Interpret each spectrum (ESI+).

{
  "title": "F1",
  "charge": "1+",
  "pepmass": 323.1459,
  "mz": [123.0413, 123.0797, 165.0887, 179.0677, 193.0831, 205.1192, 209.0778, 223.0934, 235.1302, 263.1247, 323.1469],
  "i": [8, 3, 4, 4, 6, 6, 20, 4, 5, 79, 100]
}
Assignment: Ion C15H24NaO6+, likely [M+Na]+ of C15H24O6; structure open. Confidence 0.95. RT = 5.6 min.
Assigned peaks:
123.0797 = C8H11O+
165.0887 = C8H14NaO2+
179.0677 = C8H12NaO3+
193.0831 = C9H14NaO3+
205.1192 = C11H18NaO2+
209.0778 = C9H14NaO4+
223.0934 = C10H16NaO4+
235.1302 = C12H20NaO3+
263.1247 = C13H20NaO4+
323.1469 = C15H24NaO6+ (precursor)

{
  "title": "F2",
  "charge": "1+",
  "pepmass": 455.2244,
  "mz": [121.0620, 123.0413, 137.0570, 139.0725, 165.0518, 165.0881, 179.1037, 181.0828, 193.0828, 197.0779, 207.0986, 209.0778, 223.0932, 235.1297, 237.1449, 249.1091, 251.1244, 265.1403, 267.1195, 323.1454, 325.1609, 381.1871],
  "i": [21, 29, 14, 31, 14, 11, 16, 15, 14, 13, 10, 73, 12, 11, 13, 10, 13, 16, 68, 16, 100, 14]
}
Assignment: Ion C21H36NaO9+, likely [M+Na]+ of C21H36O9; structure open. Confidence 0.93. RT = 6.3 min.
Assigned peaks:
121.0620 = C6H10NaO+
137.0570 = C6H10NaO2+
139.0725 = C6H12NaO2+
165.0518 = C7H10NaO3+
165.0881 = C8H14NaO2+
179.1037 = C9H16NaO2+
181.0828 = C8H14NaO3+
193.0828 = C9H14NaO3+
197.0779 = C8H14NaO4+
207.0986 = C10H16NaO3+
209.0778 = C9H14NaO4+
223.0932 = C10H16NaO4+
235.1297 = C12H20NaO3+
237.1449 = C12H22NaO3+
249.1091 = C12H18NaO4+
251.1244 = C12H20NaO4+
265.1403 = C13H22NaO4+
267.1195 = C12H20NaO5+
323.1454 = C15H24NaO6+
325.1609 = C15H26NaO6+
381.1871 = C18H30NaO7+

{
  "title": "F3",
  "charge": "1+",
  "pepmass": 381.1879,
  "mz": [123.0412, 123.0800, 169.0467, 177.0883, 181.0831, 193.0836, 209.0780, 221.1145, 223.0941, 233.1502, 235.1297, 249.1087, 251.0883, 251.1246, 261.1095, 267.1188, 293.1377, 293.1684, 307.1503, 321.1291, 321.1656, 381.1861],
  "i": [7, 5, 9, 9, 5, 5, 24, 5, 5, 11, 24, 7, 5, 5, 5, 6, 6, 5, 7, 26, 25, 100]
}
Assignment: Ion C18H30NaO7+, likely [M+Na]+ of C18H30O7; structure open. Confidence 0.95. RT = 5.9 min.
Assigned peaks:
123.0800 = C8H11O+
169.0467 = C6H10NaO4+
177.0883 = C9H14NaO2+
181.0831 = C8H14NaO3+
193.0836 = C9H14NaO3+
209.0780 = C9H14NaO4+
221.1145 = C11H18NaO3+
223.0941 = C10H16NaO4+
233.1502 = C13H22NaO2+
235.1297 = C12H20NaO3+
249.1087 = C12H18NaO4+
251.0883 = C11H16NaO5+
251.1246 = C12H20NaO4+
261.1095 = C13H18NaO4+
267.1188 = C12H20NaO5+
293.1377 = C16H21O5+
307.1503 = C15H24NaO5+
321.1291 = C15H22NaO6+
321.1656 = C16H26NaO5+
381.1861 = C18H30NaO7+ (precursor)

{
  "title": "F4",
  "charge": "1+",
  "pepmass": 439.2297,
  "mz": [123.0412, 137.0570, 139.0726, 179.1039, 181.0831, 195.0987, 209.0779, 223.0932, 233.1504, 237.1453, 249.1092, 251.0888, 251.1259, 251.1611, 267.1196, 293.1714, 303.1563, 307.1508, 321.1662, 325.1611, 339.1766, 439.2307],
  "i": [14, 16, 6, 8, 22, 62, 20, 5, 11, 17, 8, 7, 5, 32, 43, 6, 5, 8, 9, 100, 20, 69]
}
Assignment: Ion C21H36NaO8+, likely [M+Na]+ of C21H36O8; structure open. Confidence 0.97. RT = 5.7 min.
Assigned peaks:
137.0570 = C6H10NaO2+
139.0726 = C6H12NaO2+
179.1039 = C9H16NaO2+
181.0831 = C8H14NaO3+
195.0987 = C9H16NaO3+
209.0779 = C9H14NaO4+
223.0932 = C10H16NaO4+
233.1504 = C13H22NaO2+
237.1453 = C12H22NaO3+
249.1092 = C12H18NaO4+
251.0888 = C11H16NaO5+
251.1259 = C14H19O4+
251.1611 = C13H24NaO3+
267.1196 = C12H20NaO5+
293.1714 = C15H26NaO4+
303.1563 = C16H24NaO4+
307.1508 = C15H24NaO5+
321.1662 = C16H26NaO5+
325.1611 = C15H26NaO6+
339.1766 = C16H28NaO6+
439.2307 = C21H36NaO8+ (precursor)

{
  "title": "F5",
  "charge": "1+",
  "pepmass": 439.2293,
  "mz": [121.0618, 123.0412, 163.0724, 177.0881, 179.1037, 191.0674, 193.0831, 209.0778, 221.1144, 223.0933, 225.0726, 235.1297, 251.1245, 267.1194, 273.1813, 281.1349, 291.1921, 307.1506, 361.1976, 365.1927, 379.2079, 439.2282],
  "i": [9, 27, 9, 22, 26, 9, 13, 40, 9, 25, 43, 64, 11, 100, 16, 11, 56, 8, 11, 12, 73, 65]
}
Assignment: Ion C21H36NaO8+, likely [M+Na]+ of C21H36O8; structure open. Confidence 0.95. RT = 6.5 min.
Assigned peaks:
121.0618 = C6H10NaO+
163.0724 = C8H12NaO2+
177.0881 = C9H14NaO2+
179.1037 = C9H16NaO2+
191.0674 = C9H12NaO3+
193.0831 = C9H14NaO3+
209.0778 = C9H14NaO4+
221.1144 = C11H18NaO3+
223.0933 = C10H16NaO4+
225.0726 = C9H14NaO5+
235.1297 = C12H20NaO3+
251.1245 = C12H20NaO4+
267.1194 = C12H20NaO5+
273.1813 = C16H26NaO2+
281.1349 = C13H22NaO5+
291.1921 = C16H28NaO3+
307.1506 = C15H24NaO5+
361.1976 = C19H30NaO5+
365.1927 = C18H30NaO6+
379.2079 = C19H32NaO6+
439.2282 = C21H36NaO8+ (precursor)

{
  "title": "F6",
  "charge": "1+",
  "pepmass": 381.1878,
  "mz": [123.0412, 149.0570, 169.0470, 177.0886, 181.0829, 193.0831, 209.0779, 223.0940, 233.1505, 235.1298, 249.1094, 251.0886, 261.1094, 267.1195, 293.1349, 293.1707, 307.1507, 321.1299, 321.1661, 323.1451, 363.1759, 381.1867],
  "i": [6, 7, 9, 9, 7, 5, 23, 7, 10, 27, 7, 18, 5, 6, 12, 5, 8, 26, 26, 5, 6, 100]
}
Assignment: Ion C18H30NaO7+, likely [M+Na]+ of C18H30O7; structure open. Confidence 0.94. RT = 5.8 min.
Assigned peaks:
149.0570 = C7H10NaO2+
169.0470 = C6H10NaO4+
177.0886 = C9H14NaO2+
181.0829 = C8H14NaO3+
193.0831 = C9H14NaO3+
209.0779 = C9H14NaO4+
223.0940 = C10H16NaO4+
233.1505 = C13H22NaO2+
235.1298 = C12H20NaO3+
249.1094 = C12H18NaO4+
251.0886 = C11H16NaO5+
261.1094 = C13H18NaO4+
267.1195 = C12H20NaO5+
293.1349 = C14H22NaO5+
293.1707 = C15H26NaO4+
307.1507 = C15H24NaO5+
321.1299 = C15H22NaO6+
321.1661 = C16H26NaO5+
323.1451 = C15H24NaO6+
363.1759 = C18H28NaO6+
381.1867 = C18H30NaO7+ (precursor)

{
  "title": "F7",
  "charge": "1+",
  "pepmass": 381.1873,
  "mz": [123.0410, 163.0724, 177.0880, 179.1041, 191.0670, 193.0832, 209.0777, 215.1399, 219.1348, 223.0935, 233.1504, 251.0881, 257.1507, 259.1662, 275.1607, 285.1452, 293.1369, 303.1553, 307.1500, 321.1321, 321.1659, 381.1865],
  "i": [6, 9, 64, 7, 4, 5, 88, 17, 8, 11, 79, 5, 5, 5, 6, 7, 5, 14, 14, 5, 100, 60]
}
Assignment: Ion C18H30NaO7+, likely [M+Na]+ of C18H30O7; structure open. Confidence 0.92. RT = 6.1 min.
Assigned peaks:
163.0724 = C8H12NaO2+
177.0880 = C9H14NaO2+
179.1041 = C9H16NaO2+
191.0670 = C9H12NaO3+
193.0832 = C9H14NaO3+
209.0777 = C9H14NaO4+
215.1399 = C13H20NaO+
219.1348 = C12H20NaO2+
223.0935 = C10H16NaO4+
233.1504 = C13H22NaO2+
251.0881 = C11H16NaO5+
257.1507 = C15H22NaO2+
259.1662 = C15H24NaO2+
275.1607 = C15H24NaO3+
293.1369 = C16H21O5+
303.1553 = C16H24NaO4+
307.1500 = C15H24NaO5+
321.1659 = C16H26NaO5+
381.1865 = C18H30NaO7+ (precursor)

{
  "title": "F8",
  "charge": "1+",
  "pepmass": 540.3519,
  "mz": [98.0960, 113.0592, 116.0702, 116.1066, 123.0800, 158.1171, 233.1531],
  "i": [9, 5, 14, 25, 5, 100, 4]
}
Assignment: The ion is C29H50NO8+. Confidence 1.00. RT = 6.3 min.
Assigned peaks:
98.0960 = C6H12N+
113.0592 = C6H9O2+
116.0702 = C5H10NO2+
116.1066 = C6H14NO+
123.0800 = C8H11O+
158.1171 = C8H16NO2+
233.1531 = C15H21O2+

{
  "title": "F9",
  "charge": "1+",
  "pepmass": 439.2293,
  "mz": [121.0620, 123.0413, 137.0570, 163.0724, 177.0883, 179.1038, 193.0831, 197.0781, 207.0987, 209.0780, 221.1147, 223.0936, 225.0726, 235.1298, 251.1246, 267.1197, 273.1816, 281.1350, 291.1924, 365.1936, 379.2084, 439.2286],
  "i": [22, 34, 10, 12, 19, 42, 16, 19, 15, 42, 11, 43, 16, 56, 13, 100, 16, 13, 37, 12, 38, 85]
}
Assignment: Ion C21H36NaO8+, likely [M+Na]+ of C21H36O8; structure open. Confidence 0.95. RT = 6.4 min.
Assigned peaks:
121.0620 = C6H10NaO+
137.0570 = C6H10NaO2+
163.0724 = C8H12NaO2+
177.0883 = C9H14NaO2+
179.1038 = C9H16NaO2+
193.0831 = C9H14NaO3+
197.0781 = C8H14NaO4+
207.0987 = C10H16NaO3+
209.0780 = C9H14NaO4+
221.1147 = C11H18NaO3+
223.0936 = C10H16NaO4+
225.0726 = C9H14NaO5+
235.1298 = C12H20NaO3+
251.1246 = C12H20NaO4+
267.1197 = C12H20NaO5+
273.1816 = C16H26NaO2+
281.1350 = C13H22NaO5+
291.1924 = C16H28NaO3+
379.2084 = C19H32NaO6+
439.2286 = C21H36NaO8+ (precursor)

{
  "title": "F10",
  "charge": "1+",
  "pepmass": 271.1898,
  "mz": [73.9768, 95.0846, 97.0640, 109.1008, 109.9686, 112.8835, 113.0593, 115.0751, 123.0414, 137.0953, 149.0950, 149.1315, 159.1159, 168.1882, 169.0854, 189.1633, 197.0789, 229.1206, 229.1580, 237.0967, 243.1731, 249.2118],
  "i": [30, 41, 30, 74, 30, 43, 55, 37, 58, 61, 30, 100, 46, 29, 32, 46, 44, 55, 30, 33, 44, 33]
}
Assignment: The ion is C15H27O4+. Confidence 0.96. RT = 6.8 min.
Assigned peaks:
95.0846 = C7H11+
97.0640 = C6H9O+
109.1008 = C8H13+
113.0593 = C6H9O2+
115.0751 = C6H11O2+
137.0953 = C9H13O+
149.0950 = C10H13O+
149.1315 = C11H17+
159.1159 = C12H15+
169.0854 = C9H13O3+
189.1633 = C14H21+

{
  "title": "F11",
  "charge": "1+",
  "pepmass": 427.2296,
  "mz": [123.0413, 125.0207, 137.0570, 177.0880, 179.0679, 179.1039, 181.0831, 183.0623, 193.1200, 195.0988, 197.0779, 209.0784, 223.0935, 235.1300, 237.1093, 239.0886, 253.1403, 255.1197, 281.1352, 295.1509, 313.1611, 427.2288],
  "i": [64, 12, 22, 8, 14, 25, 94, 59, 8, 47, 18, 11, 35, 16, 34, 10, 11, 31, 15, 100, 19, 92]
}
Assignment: Ion C20H36NaO8+, likely [M+Na]+ of C20H36O8; structure open. Confidence 0.97. RT = 5.8 min.
Assigned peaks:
125.0207 = C4H6NaO3+
137.0570 = C6H10NaO2+
177.0880 = C9H14NaO2+
179.0679 = C8H12NaO3+
179.1039 = C9H16NaO2+
181.0831 = C8H14NaO3+
183.0623 = C7H12NaO4+
193.1200 = C10H18NaO2+
195.0988 = C9H16NaO3+
197.0779 = C8H14NaO4+
209.0784 = C9H14NaO4+
223.0935 = C10H16NaO4+
235.1300 = C12H20NaO3+
237.1093 = C11H18NaO4+
239.0886 = C10H16NaO5+
253.1403 = C12H22NaO4+
255.1197 = C11H20NaO5+
281.1352 = C13H22NaO5+
295.1509 = C14H24NaO5+
313.1611 = C14H26NaO6+
427.2288 = C20H36NaO8+ (precursor)

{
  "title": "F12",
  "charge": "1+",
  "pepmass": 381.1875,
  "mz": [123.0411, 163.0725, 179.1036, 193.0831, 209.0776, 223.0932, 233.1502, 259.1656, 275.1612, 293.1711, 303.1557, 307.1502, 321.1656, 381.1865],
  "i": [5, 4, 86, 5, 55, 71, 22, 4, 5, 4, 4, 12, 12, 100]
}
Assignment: Ion C18H30NaO7+, likely [M+Na]+ of C18H30O7; structure open. Confidence 0.98. RT = 6.3 min.
Assigned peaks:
163.0725 = C8H12NaO2+
179.1036 = C9H16NaO2+
193.0831 = C9H14NaO3+
209.0776 = C9H14NaO4+
223.0932 = C10H16NaO4+
233.1502 = C13H22NaO2+
259.1656 = C15H24NaO2+
275.1612 = C15H24NaO3+
293.1711 = C15H26NaO4+
303.1557 = C16H24NaO4+
307.1502 = C15H24NaO5+
321.1656 = C16H26NaO5+
381.1865 = C18H30NaO7+ (precursor)

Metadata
Mass spectrometer: LTQ Orbitrap Elite
Study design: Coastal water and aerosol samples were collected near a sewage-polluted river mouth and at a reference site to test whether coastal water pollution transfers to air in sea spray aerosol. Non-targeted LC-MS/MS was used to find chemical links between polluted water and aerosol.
Run details: run type: standard; material: sea spray aerosol on filter
Dataset: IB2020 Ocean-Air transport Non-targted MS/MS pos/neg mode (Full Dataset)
